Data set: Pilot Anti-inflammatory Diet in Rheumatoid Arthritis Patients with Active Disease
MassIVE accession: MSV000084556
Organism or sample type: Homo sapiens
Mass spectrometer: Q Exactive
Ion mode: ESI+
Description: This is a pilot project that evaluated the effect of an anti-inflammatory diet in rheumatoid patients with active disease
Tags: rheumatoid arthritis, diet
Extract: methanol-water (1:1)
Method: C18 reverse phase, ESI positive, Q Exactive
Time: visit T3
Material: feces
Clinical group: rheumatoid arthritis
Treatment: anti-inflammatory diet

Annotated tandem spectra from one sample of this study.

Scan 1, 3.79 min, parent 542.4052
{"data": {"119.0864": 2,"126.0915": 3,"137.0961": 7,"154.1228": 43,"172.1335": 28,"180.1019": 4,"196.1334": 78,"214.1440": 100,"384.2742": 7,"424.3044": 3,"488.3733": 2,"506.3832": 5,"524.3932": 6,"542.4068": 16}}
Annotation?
Composition C30H56NO7+; not identified further. (p = 0.93).
Peak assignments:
  542.4068 C30H56NO7+ precursor
  506.3832 C30H52NO5+ (loss of 2 H2O)
  384.2742 C21H38NO5+ (loss of C9H18O2)
  214.1440 C11H20NO3+
  196.1334 C11H18NO2+
  180.1019 C10H14NO2+
  172.1335 C9H18NO2+
  154.1228 C9H16NO+
  137.0961 C9H13O+

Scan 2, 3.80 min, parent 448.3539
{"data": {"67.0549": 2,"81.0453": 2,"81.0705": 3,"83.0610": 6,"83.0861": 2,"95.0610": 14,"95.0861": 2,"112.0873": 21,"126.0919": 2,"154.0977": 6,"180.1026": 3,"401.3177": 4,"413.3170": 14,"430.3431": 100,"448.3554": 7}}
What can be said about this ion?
Tentative composition C26H46N3O3+. (p = 0.70).
Peak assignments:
  448.3554 C26H46N3O3+ precursor
  430.3431 C26H44N3O2+ (loss of H2O)
  413.3170 C26H41N2O2+ (loss of H2O + NH3)
  401.3177 C25H41N2O2+ (loss of CH5NO)
  154.0977 C7H12N3O+
  112.0873 C5H10N3+
  95.0610 C5H7N2+
  83.0610 C4H7N2+

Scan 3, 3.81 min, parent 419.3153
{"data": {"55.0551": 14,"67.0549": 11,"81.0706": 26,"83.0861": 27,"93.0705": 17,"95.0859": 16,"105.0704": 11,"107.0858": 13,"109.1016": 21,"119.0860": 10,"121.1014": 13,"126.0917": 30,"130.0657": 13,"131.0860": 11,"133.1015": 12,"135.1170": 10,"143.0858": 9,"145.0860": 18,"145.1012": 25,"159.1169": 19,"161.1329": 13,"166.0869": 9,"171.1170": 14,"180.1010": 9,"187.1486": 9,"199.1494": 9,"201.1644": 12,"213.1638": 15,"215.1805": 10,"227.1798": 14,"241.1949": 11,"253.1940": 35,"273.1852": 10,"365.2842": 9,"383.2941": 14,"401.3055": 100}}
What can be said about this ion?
Composition C26H43O4+; not identified further. (p = 0.99).
Peak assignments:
  401.3055 C26H41O3+ (loss of H2O)
  383.2941 C26H39O2+ (loss of 2 H2O)
  365.2842 C26H37O+ (loss of 3 H2O)
  273.1852 C18H25O2+ (loss of C8H18O2)
  241.1949 C18H25+ (loss of C8H18O4)
  227.1798 C17H23+ (loss of C9H20O4)
  215.1805 C16H23+
  213.1638 C16H21+
  201.1644 C15H21+
  199.1494 C15H19+
  187.1486 C14H19+
  171.1170 C13H15+
  161.1329 C12H17+
  159.1169 C12H15+
  145.1012 C11H13+
  145.0860 C7H13O3+
  143.0858 C11H11+
  135.1170 C10H15+
  133.1015 C10H13+
  131.0860 C10H11+
  121.1014 C9H13+
  119.0860 C9H11+
  109.1016 C8H13+
  107.0858 C8H11+
  105.0704 C8H9+
  95.0859 C7H11+
  93.0705 C7H9+
  83.0861 C6H11+
  81.0706 C6H9+
  67.0549 C5H7+
  55.0551 C4H7+

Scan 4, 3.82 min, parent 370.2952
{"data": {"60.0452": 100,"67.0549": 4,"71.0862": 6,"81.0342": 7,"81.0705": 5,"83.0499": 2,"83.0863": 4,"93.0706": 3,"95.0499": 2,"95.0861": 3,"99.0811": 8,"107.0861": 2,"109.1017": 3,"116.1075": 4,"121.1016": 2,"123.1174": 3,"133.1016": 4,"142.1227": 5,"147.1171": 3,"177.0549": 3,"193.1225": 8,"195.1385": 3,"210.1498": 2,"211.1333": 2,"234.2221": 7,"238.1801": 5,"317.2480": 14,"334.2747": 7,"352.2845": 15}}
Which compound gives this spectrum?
Composition C21H40NO4+; not identified further. (p = 0.99).
Peak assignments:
  352.2845 C21H38NO3+ (loss of H2O)
  334.2747 C21H36NO2+ (loss of 2 H2O)
  317.2480 C21H33O2+ (loss of 2 H2O + NH3)
  238.1801 C14H24NO2+ (loss of C7H16O2)
  234.2221 C16H28N+ (loss of C5H12O4)
  193.1225 C12H17O2+ (loss of C9H23NO2)
  142.1227 C8H16NO+
  99.0811 C6H11O+
  81.0705 C6H9+
  81.0342 C5H5O+
  71.0862 C5H11+
  60.0452 C2H6NO+

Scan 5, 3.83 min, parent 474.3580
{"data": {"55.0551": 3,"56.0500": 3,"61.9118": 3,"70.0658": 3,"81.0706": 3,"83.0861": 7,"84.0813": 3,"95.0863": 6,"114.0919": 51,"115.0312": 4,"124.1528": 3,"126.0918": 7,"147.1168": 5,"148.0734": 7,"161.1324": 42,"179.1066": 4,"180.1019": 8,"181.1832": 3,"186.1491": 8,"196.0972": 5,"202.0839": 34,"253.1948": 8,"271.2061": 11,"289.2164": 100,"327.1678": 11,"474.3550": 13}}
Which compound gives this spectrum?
Composition C29H48NO4+; not identified further. Likely class: Steroids and steroid derivatives. (p = 0.99).
Peak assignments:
  474.3550 C29H48NO4+ precursor
  289.2164 C19H29O2+ (loss of C10H19NO2)
  271.2061 C19H27O+
  253.1948 C19H25+
  196.0972 C10H14NO3+
  186.1491 C10H20NO2+
  180.1019 C10H14NO2+
  161.1324 C12H17+
  147.1168 C11H15+
  126.0918 C7H12NO+
  114.0919 C6H12NO+
  95.0863 C7H11+
  83.0861 C6H11+

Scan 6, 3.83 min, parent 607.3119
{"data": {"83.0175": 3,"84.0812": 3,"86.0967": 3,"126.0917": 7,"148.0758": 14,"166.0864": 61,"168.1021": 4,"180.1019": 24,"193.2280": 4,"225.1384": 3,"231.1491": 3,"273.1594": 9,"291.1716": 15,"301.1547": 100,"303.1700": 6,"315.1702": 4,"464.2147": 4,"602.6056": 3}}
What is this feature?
Likely formula C33H42N4O7 ([M+H]+, ion C33H43N4O7+). Likely class: Tetrapyrroles and derivatives. (p = 0.93).
Peak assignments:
  303.1700 C17H23N2O3+
  301.1547 C17H21N2O3+
  291.1716 C16H23N2O3+
  273.1594 C16H21N2O2+
  180.1019 C10H14NO2+
  168.1021 C9H14NO2+
  166.0864 C9H12NO2+
  148.0758 C9H10NO+
  126.0917 C7H12NO+

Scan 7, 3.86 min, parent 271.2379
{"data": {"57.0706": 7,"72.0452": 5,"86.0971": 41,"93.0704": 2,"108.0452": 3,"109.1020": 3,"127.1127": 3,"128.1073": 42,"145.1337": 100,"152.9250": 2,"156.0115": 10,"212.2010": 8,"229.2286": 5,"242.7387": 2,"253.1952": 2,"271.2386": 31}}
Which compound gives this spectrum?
Likely formula C15H30N2O2 ([M+H]+, ion C15H31N2O2+). (p = 0.98).
Ranked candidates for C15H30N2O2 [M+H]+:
  CCCCCCCC(=O)NCCCCCNC(C)=O (in silico) (22%)
  other (78%)
Peak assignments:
  271.2386 C15H31N2O2+ precursor
  229.2286 C13H29N2O+ (loss of C2H2O)
  212.2010 C13H26NO+ (loss of C2H5NO)
  145.1337 C7H17N2O+ (loss of C8H14O)
  128.1073 C7H14NO+ (loss of C8H17NO)
  86.0971 C5H12N+ (loss of C10H19NO2)
  72.0452 C3H6NO+ (loss of C12H25NO)
  57.0706 C4H9+

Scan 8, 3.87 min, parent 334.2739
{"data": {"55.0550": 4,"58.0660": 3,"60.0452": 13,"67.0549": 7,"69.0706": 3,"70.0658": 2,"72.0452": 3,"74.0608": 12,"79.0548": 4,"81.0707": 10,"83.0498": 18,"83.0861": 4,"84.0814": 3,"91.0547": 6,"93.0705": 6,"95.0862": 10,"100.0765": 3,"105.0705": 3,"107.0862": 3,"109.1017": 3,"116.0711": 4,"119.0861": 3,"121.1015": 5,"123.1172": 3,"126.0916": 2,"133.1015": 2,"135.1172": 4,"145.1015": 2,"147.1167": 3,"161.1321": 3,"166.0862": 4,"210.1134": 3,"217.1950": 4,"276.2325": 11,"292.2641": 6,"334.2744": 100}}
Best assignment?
Composition C21H36NO2+; not identified further. (p = 0.96).
Peak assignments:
  334.2744 C21H36NO2+ precursor
  292.2641 C19H34NO+ (loss of C2H2O)
  276.2325 C18H30NO+ (loss of C3H6O)
  217.1950 C16H25+ (loss of C5H11NO2)
  166.0862 C9H12NO2+ (loss of C12H24)
  161.1321 C12H17+ (loss of C9H19NO2)
  147.1167 C11H15+ (loss of C10H21NO2)
  145.1015 C11H13+ (loss of C10H23NO2)
  135.1172 C10H15+ (loss of C11H21NO2)
  133.1015 C10H13+
  126.0916 C7H12NO+
  123.1172 C9H15+
  121.1015 C9H13+
  119.0861 C9H11+
  116.0711 C5H10NO2+
  109.1017 C8H13+
  107.0862 C8H11+
  105.0705 C8H9+
  100.0765 C5H10NO+
  95.0862 C7H11+
  93.0705 C7H9+
  91.0547 C7H7+
  84.0814 C5H10N+
  83.0861 C6H11+
  83.0498 C5H7O+
  81.0707 C6H9+
  79.0548 C6H7+
  74.0608 C3H8NO+
  72.0452 C3H6NO+
  70.0658 C4H8N+
  69.0706 C5H9+
  67.0549 C5H7+
  60.0452 C2H6NO+
  58.0660 C3H8N+
  55.0550 C4H7+

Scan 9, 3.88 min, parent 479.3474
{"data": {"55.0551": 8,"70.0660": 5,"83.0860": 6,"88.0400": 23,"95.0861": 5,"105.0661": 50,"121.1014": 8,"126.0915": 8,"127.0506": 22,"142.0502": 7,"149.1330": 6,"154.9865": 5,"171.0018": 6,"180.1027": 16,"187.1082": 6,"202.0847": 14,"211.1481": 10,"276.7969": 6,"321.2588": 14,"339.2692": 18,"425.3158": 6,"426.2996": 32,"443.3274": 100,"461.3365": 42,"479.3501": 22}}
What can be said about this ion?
Likely formula C27H46N2O5 ([M+H]+, ion C27H47N2O5+). Likely class: Steroids and steroid derivatives. (p = 0.78).
Peak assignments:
  479.3501 C27H47N2O5+ precursor
  461.3365 C27H45N2O4+ (loss of H2O)
  443.3274 C27H43N2O3+ (loss of 2 H2O)
  426.2996 C27H40NO3+ (loss of 2 H2O + NH3)
  425.3158 C27H41N2O2+ (loss of 3 H2O)
  339.2692 C24H35O+ (loss of C3H12N2O4)
  321.2588 C24H33+ (loss of C3H14N2O5)
  211.1481 C16H19+
  187.1082 C8H15N2O3+
  180.1027 C10H14NO2+
  149.1330 C11H17+
  142.0502 C6H8NO3+
  127.0506 C5H7N2O2+
  126.0915 C7H12NO+
  121.1014 C9H13+
  105.0661 C3H9N2O2+
  95.0861 C7H11+
  88.0400 C3H6NO2+
  83.0860 C6H11+
  70.0660 C4H8N+
  55.0551 C4H7+

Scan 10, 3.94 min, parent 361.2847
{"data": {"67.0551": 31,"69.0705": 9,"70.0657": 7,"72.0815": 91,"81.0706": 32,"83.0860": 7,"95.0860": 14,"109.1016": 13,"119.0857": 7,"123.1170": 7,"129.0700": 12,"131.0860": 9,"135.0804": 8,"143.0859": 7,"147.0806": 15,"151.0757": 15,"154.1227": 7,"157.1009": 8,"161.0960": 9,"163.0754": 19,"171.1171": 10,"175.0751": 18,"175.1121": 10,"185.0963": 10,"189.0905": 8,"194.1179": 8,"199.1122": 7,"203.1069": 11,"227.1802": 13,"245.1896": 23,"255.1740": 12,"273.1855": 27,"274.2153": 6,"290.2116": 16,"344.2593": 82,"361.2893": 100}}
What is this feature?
No confident match or formula.

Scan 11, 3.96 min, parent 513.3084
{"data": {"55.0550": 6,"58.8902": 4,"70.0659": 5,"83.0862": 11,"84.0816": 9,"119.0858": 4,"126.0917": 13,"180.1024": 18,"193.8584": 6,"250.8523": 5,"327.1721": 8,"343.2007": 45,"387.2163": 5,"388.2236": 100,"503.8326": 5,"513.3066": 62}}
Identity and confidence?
Composition C28H41N4O5+; not identified further. (p = 0.91).
Peak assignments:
  513.3066 C28H41N4O5+ precursor
  388.2236 C21H30N3O4+ (loss of C7H11NO)
  327.1721 C19H23N2O3+ (loss of C9H18N2O2)
  180.1024 C10H14NO2+
  126.0917 C7H12NO+
  119.0858 C9H11+
  84.0816 C5H10N+
  83.0862 C6H11+
  70.0659 C4H8N+
  55.0550 C4H7+

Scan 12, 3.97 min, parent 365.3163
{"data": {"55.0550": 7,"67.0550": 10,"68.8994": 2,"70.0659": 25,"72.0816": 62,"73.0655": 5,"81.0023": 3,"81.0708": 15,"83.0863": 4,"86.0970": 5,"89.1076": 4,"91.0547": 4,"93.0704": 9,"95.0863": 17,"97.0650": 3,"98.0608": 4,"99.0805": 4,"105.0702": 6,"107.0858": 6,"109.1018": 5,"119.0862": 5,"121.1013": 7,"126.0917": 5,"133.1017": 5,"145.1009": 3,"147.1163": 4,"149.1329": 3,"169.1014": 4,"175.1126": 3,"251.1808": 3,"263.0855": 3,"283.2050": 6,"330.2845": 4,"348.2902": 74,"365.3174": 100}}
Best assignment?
Composition C22H41N2O2+; not identified further. (p = 0.99).
Peak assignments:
  365.3174 C22H41N2O2+ precursor
  348.2902 C22H38NO2+ (loss of NH3)
  175.1126 C12H15O+ (loss of C10H26N2O)
  169.1014 C13H13+ (loss of C9H28N2O2)
  149.1329 C11H17+
  147.1163 C11H15+
  145.1009 C11H13+
  133.1017 C10H13+
  126.0917 C7H12NO+
  121.1013 C9H13+
  119.0862 C9H11+
  109.1018 C8H13+
  107.0858 C8H11+
  105.0702 C8H9+
  99.0805 C6H11O+
  98.0608 C5H8NO+
  97.0650 C6H9O+
  95.0863 C7H11+
  93.0704 C7H9+
  91.0547 C7H7+
  89.1076 C4H13N2+
  86.0970 C5H12N+
  83.0863 C6H11+
  81.0708 C6H9+
  73.0655 C4H9O+
  72.0816 C4H10N+
  70.0659 C4H8N+
  67.0550 C5H7+
  55.0550 C4H7+

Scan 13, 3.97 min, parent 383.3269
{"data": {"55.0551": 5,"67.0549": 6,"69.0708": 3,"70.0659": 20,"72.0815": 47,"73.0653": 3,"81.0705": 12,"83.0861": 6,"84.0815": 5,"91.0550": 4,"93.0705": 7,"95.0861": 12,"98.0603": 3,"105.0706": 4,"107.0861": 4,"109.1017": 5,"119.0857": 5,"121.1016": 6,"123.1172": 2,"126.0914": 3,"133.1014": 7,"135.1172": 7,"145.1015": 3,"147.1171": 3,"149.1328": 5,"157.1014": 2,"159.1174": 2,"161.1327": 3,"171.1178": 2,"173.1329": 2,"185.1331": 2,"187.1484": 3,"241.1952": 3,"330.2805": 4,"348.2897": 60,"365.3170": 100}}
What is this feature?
Likely formula C22H42N2O3 ([M+H]+, ion C22H43N2O3+). (p = 0.97).
Peak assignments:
  365.3170 C22H41N2O2+ (loss of H2O)
  348.2897 C22H38NO2+ (loss of H2O + NH3)
  149.1328 C11H17+
  135.1172 C10H15+
  133.1014 C10H13+
  121.1016 C9H13+
  119.0857 C9H11+
  109.1017 C8H13+
  107.0861 C8H11+
  95.0861 C7H11+
  93.0705 C7H9+
  91.0550 C7H7+
  84.0815 C5H10N+
  83.0861 C6H11+
  81.0705 C6H9+
  72.0815 C4H10N+
  70.0659 C4H8N+
  67.0549 C5H7+
  55.0551 C4H7+

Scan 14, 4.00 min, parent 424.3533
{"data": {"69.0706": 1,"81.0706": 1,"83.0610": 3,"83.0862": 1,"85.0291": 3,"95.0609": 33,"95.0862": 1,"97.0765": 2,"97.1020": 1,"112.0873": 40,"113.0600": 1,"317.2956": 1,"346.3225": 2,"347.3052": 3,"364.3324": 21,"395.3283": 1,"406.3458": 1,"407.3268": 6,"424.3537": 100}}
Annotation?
Likely formula C24H45N3O3 ([M+H]+, ion C24H46N3O3+). (p = 0.70).
Peak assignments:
  424.3537 C24H46N3O3+ precursor
  407.3268 C24H43N2O3+ (loss of NH3)
  364.3324 C22H42N3O+ (loss of C2H4O2)
  347.3052 C22H39N2O+ (loss of C2H7NO2)
  346.3225 C22H40N3+ (loss of C2H6O3)
  112.0873 C5H10N3+
  97.0765 C5H9N2+
  95.0609 C5H7N2+
  85.0291 C4H5O2+
  83.0610 C4H7N2+

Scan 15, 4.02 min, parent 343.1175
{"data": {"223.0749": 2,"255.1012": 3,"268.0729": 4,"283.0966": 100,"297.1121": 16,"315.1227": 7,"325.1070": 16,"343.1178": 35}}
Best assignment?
Composition C19H19O6+; not identified further. (p = 1.00).
Peak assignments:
  343.1178 C19H19O6+ precursor
  325.1070 C19H17O5+ (loss of H2O)
  315.1227 C18H19O5+ (loss of CO)
  297.1121 C18H17O4+ (loss of CH2O2)
  283.0966 C17H15O4+ (loss of C2H4O2)

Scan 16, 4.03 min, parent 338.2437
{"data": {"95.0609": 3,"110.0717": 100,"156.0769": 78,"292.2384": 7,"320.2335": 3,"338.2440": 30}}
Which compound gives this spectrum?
C18H31N3O3, [M+H]+, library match (level 2). SMILES CCCCCCCCCCCC(=O)NC(Cc1c[nH]cn1)C(=O)O Alternative with the same formula: His-C12:0.
Peak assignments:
  338.2440 C18H32N3O3+ precursor
  320.2335 C18H30N3O2+ (loss of H2O)
  292.2384 C17H30N3O+ (loss of CH2O2)
  156.0769 C6H10N3O2+ (loss of C12H22O)
  110.0717 C5H8N3+
  95.0609 C5H7N2+

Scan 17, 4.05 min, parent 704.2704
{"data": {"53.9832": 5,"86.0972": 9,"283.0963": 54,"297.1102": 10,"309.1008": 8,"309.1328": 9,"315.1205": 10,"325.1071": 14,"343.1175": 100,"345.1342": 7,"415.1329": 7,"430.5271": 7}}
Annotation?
Unknown.

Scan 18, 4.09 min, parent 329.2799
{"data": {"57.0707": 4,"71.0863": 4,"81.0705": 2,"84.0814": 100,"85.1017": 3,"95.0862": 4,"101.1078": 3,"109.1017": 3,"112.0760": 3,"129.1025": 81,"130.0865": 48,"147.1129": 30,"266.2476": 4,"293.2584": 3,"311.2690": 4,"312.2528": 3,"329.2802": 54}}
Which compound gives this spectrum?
[M+H]+, C18H36N2O3, C(N)CCCC(NC(=O)CCCCCCCCCCC)C(=O)O, Lys-C12:0 [level 2] Branching and double-bond position are not determined by this spectrum. Compound class: Organic acids and derivatives > Carboxylic acids and derivatives.
Peak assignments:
  329.2802 C18H37N2O3+ precursor
  312.2528 C18H34NO3+ (loss of NH3)
  311.2690 C18H35N2O2+ (loss of H2O)
  293.2584 C18H33N2O+ (loss of 2 H2O)
  266.2476 C17H32NO+ (loss of CH5NO2)
  147.1129 C6H15N2O2+ (loss of C12H22O)
  130.0865 C6H12NO2+ (loss of C12H25NO)
  129.1025 C6H13N2O+
  112.0760 C6H10NO+
  109.1017 C8H13+
  101.1078 C5H13N2+
  95.0862 C7H11+
  85.1017 C6H13+
  84.0814 C5H10N+
  81.0705 C6H9+
  71.0863 C5H11+
  57.0707 C4H9+
